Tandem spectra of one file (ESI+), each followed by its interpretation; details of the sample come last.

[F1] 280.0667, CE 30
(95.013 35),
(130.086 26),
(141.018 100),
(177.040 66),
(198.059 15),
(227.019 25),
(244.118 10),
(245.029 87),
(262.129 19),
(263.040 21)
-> Ion formula probably C9H14NO9+. RT = 7.8 min.
Fragment ions: 263.040 = C9H11O9+ loss of NH3; 245.029 = C9H9O8+ loss of H2O + NH3; 227.019 = C9H7O7+ loss of 2 H2O + NH3; 177.040 = C6H9O6+; 141.018 = C6H5O4+; 130.086 = C6H12NO2+; 95.013 = C5H3O2+

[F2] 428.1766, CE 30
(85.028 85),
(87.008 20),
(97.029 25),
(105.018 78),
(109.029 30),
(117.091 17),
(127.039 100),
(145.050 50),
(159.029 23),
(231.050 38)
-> Ion C16H30NO12+, likely [M+NH4]+ of C16H26O12; structure open. RT = 7.8 min.
Fragment ions: 231.050 = C9H11O7+; 159.029 = C6H7O5+; 145.050 = C6H9O4+; 127.039 = C6H7O3+; 117.091 = C6H13O2+; 109.029 = C6H5O2+; 105.018 = C3H5O4+; 97.029 = C5H5O2+; 87.008 = C3H3O3+; 85.028 = C4H5O2+

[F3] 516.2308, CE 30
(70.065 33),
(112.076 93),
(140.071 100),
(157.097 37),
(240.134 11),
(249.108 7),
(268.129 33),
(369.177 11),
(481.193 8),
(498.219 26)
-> Ion C21H34N5O10+, likely [M+H]+ of C21H33N5O10; structure open. Likely class: Polypeptides. RT = 7.9 min.
Possible structures for C21H33N5O10 [M+H]+ (probability): CC(=O)N1CCCC1C(=O)NC(CCC(N)=O)C(=O)NC(C(=O)NC(CCC(=O)O)C(=O)O)C(C)O (in silico) 19%; not listed 81%
Fragment ions: 498.219 = C21H32N5O9+ loss of H2O; 481.193 = C21H29N4O9+ loss of H2O + NH3; 268.129 = C12H18N3O4+; 249.108 = C9H17N2O6+; 240.134 = C11H18N3O3+; 157.097 = C7H13N2O2+; 140.071 = C7H10NO2+; 112.076 = C6H10NO+; 70.065 = C4H8N+

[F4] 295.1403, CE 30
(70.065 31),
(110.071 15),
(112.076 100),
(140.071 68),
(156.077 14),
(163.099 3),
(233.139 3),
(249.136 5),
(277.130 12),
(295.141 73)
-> Ion C13H19N4O4+, likely [M+H]+ of C13H18N4O4; structure open. RT = 7.8 min.
Possible structures for C13H18N4O4 [M+H]+ (probability): CC(=O)N1CCCC1C(=O)NC(Cc1cnc[nH]1)C(=O)O (in silico) 22%; not listed 78%
Fragment ions: 295.141 = precursor; 277.130 = C13H17N4O3+ loss of H2O; 249.136 = C12H17N4O2+ loss of CH2O2; 156.077 = C6H10N3O2+; 140.071 = C7H10NO2+; 112.076 = C6H10NO+; 110.071 = C5H8N3+; 70.065 = C4H8N+

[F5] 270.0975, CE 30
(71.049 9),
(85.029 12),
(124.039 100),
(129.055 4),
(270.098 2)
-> The ion is C12H16NO6+. RT = 7.9 min.
Possible structures for C12H15NO6 [M+H]+ (probability): CC1OC([n+]2cccc(C(=O)[O-])c2)C(O)C(O)C1O (in silico) 14%; CC1OC(OC(=O)c2cccnc2)C(O)C(O)C1O 7%; not listed 79%
Fragment ions: 270.098 = precursor; 124.039 = C6H6NO2+; 85.029 = C4H5O2+; 71.049 = C4H7O+

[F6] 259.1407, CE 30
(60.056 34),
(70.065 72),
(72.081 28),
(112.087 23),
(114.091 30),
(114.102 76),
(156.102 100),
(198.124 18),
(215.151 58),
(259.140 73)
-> Ion C10H19N4O4+, likely [M+H]+ of C10H18N4O4; structure open. Likely class: Carboxylic acids and derivatives. RT = 7.8 min.
Fragment ions: 259.140 = precursor; 215.151 = C9H19N4O2+ loss of CO2; 198.124 = C9H16N3O2+ loss of CH3NO2; 156.102 = C8H14NO2+; 114.102 = C5H12N3+; 114.091 = C6H12NO+; 112.087 = C5H10N3+; 72.081 = C4H10N+; 70.065 = C4H8N+

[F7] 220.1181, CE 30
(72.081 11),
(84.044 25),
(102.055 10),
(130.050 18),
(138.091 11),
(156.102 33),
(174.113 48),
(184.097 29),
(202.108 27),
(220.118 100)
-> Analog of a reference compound (CC(CO)NC(CCC(=O)O)C(=O)O); mass difference +14.0157, +CH2. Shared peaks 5, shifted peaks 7. So [M+H]+ of C9H17NO5. Suggests one more CH2 (methylated form or homolog). The scaffold is a hypothesis. RT = 7.9 min.
Fragment ions: 220.118 = precursor; 202.108 = C9H16NO4+ loss of H2O; 184.097 = C9H14NO3+ loss of 2 H2O; 174.113 = C8H16NO3+ loss of CH2O2; 156.102 = C8H14NO2+ loss of CH2O2 + H2O; 138.091 = C8H12NO+ loss of CH6O4; 130.050 = C5H8NO3+ loss of C4H10O2; 102.055 = C4H8NO2+; 84.044 = C4H6NO+; 72.081 = C4H10N+

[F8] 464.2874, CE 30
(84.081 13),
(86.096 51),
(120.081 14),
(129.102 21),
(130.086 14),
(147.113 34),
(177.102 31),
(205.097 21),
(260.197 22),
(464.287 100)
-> Ion C23H38N5O5+, likely [M+H]+ of C23H37N5O5; structure open. RT = 7.9 min.
Possible structures for C23H37N5O5 [M+H]+ (probability): CC(C)CC(NC(=O)C(Cc1ccccc1)NC(=O)CN)C(=O)NC(CCCCN)C(=O)O (in silico) 19%; not listed 81%
Fragment ions: 464.287 = precursor; 260.197 = C12H26N3O3+; 205.097 = C11H13N2O2+; 177.102 = C10H13N2O+; 147.113 = C6H15N2O2+; 130.086 = C6H12NO2+; 129.102 = C6H13N2O+; 120.081 = C8H10N+; 86.096 = C5H12N+; 84.081 = C5H10N+

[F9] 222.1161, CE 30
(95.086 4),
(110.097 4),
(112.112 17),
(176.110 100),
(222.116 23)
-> Ion C9H20NO3S+, likely [M+H]+ of C9H19NO3S; structure open. RT = 7.9 min.
Possible structures for C9H19NO3S [M+H]+ (probability): CS(=O)CCCCCCC(N)C(=O)O (in silico) 10%; N-hydroxytetrahomomethionine, CSCCCCCCC(NO)C(=O)O 4%; not listed 86%
Fragment ions: 222.116 = precursor; 176.110 = C8H18NOS+ loss of CH2O2; 112.112 = C7H14N+

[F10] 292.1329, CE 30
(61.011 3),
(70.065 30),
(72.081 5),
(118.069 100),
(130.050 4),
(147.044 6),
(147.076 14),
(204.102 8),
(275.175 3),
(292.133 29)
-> Ion C11H22N3O4S+, likely [M+H]+ of C11H21N3O4S; structure open. RT = 7.9 min.
Possible structures for C11H21N3O4S [M+H]+ (probability): CNC(CCSC)C(=O)NC(CCC(N)=O)C(=O)O (in silico) 22%; not listed 78%
Fragment ions: 292.133 = precursor; 147.076 = C5H11N2O3+; 147.044 = C9H7O2+; 118.069 = C5H12NS+; 72.081 = C4H10N+; 70.065 = C4H8N+

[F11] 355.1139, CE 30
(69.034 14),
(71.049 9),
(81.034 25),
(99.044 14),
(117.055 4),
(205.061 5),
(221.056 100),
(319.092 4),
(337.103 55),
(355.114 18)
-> Ion C15H19N2O8+, likely [M+H]+ of C15H18N2O8; structure open. RT = 7.9 min.
Fragment ions: 355.114 = precursor; 337.103 = C15H17N2O7+ loss of H2O; 319.092 = C15H15N2O6+ loss of 2 H2O; 221.056 = C10H9N2O4+; 205.061 = C10H9N2O3+; 117.055 = C5H9O3+; 99.044 = C5H7O2+; 81.034 = C5H5O+; 71.049 = C4H7O+; 69.034 = C4H5O+

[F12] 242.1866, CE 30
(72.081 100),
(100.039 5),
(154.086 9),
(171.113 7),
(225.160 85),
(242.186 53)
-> Ion C12H24N3O2+, likely [M+H]+ of C12H23N3O2; structure open. RT = 7.9 min.
Fragment ions: 242.186 = precursor; 225.160 = C12H21N2O2+ loss of NH3; 171.113 = C8H15N2O2+ loss of C4H9N; 154.086 = C8H12NO2+ loss of C4H12N2; 100.039 = C4H6NO2+; 72.081 = C4H10N+

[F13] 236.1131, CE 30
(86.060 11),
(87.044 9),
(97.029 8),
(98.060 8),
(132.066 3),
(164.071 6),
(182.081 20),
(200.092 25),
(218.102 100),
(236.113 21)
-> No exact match. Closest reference: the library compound, CC(CO)NC(C=O)C(O)C(O)C(O)CO ([M+H]+ 238.1285), shifted by -2.0157 (-H2). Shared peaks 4, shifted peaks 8. Formula C9H17NO6, [M+H]+. Most simply two fewer hydrogens (one more ring or double bond), position undetermined. The formula is firmer than the structure. RT = 7.9 min.
Fragment ions: 236.113 = precursor; 218.102 = C9H16NO5+ loss of H2O; 200.092 = C9H14NO4+ loss of 2 H2O; 182.081 = C9H12NO3+ loss of 3 H2O; 164.071 = C9H10NO2+ loss of H8O4; 98.060 = C5H8NO+; 97.029 = C5H5O2+; 86.060 = C4H8NO+

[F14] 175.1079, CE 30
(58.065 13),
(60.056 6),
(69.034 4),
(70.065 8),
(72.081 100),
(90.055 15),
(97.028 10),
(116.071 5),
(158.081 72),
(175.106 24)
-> Unassigned. RT = 7.9 min

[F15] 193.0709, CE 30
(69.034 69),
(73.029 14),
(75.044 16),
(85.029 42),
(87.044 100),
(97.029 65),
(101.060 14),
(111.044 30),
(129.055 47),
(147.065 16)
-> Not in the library, but it fragments like Glucono-1,5-lactone (O=C1OC(CO)C(O)C(O)C1O) offset by +14.0157 = +CH2. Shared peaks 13, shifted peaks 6. So [M+H]+ of C7H12O6. The scaffold is a hypothesis. RT = 7.9 min.
Fragment ions: 147.065 = C6H11O4+ loss of CH2O2; 129.055 = C6H9O3+ loss of CH2O2 + H2O; 111.044 = C6H7O2+ loss of CH6O4; 101.060 = C5H9O2+ loss of C2H4O4; 97.029 = C5H5O2+ loss of C2H8O4; 87.044 = C4H7O2+; 85.029 = C4H5O2+; 75.044 = C3H7O2+; 73.029 = C3H5O2+; 69.034 = C4H5O+

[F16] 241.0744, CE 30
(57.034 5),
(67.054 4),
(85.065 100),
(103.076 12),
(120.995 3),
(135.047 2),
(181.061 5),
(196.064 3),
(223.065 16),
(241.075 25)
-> Ion C8H17O6S+, likely [M+H]+ of C8H16O6S; structure open. RT = 7.9 min.
Fragment ions: 241.075 = precursor; 103.076 = C5H11O2+; 85.065 = C5H9O+; 57.034 = C3H5O+

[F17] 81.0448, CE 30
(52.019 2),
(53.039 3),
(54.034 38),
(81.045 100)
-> The ion is C4H5N2+. Possibly formed in the source. RT = 7.8 min.
Fragment ions: 81.045 = precursor; 54.034 = C3H4N+ loss of HCN; 52.019 = C3H2N+ loss of CH3N

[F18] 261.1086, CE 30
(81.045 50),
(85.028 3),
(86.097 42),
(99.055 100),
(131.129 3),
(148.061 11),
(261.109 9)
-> Ion C10H17N2O6+, likely [M+H]+ of C10H16N2O6; structure open. RT = 7.8 min.
Possible structures for C10H16N2O6 [M+H]+ (probability): OCC1OC(OCc2cnc[nH]2)C(O)C(O)C1O (in silico) 20%; not listed 80%
Fragment ions: 261.109 = precursor; 148.061 = C5H10NO4+; 99.055 = C4H7N2O+; 86.097 = C5H12N+; 81.045 = C4H5N2+

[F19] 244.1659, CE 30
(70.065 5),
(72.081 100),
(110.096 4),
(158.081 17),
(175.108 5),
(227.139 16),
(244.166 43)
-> Ion C11H22N3O3+, likely [M+H]+ of C11H21N3O3; structure open. RT = 7.9 min.
Fragment ions: 244.166 = precursor; 227.139 = C11H19N2O3+ loss of NH3; 175.108 = C7H15N2O3+ loss of C4H7N; 158.081 = C7H12NO3+ loss of C4H10N2; 72.081 = C4H10N+; 70.065 = C4H8N+

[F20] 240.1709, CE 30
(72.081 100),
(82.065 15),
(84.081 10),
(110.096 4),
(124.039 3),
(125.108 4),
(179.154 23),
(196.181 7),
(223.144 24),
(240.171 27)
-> Ion C12H22N3O2+, likely [M+H]+ of C12H21N3O2; structure open. Likely class: Pyrroles. RT = 7.8 min.
Possible structures for C12H21N3O2 [M+H]+ (probability): NCCCCNCCCn1cccc1C(=O)O (in silico) 14%; not listed 86%
Fragment ions: 240.171 = precursor; 223.144 = C12H19N2O2+ loss of NH3; 196.181 = C11H22N3+ loss of CO2; 179.154 = C11H19N2+ loss of CH3NO2; 125.108 = C7H13N2+; 110.096 = C7H12N+; 84.081 = C5H10N+; 82.065 = C5H8N+; 72.081 = C4H10N+

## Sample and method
Source: Arabidopsis thaliana
Acquired on: Thermo Q Exactive HF hybrid Orbitrap
Material: plant tissue
Method: HILIC amide, positive mode
Study: Arabidopsis Nit1 knockout metabolomics
Repository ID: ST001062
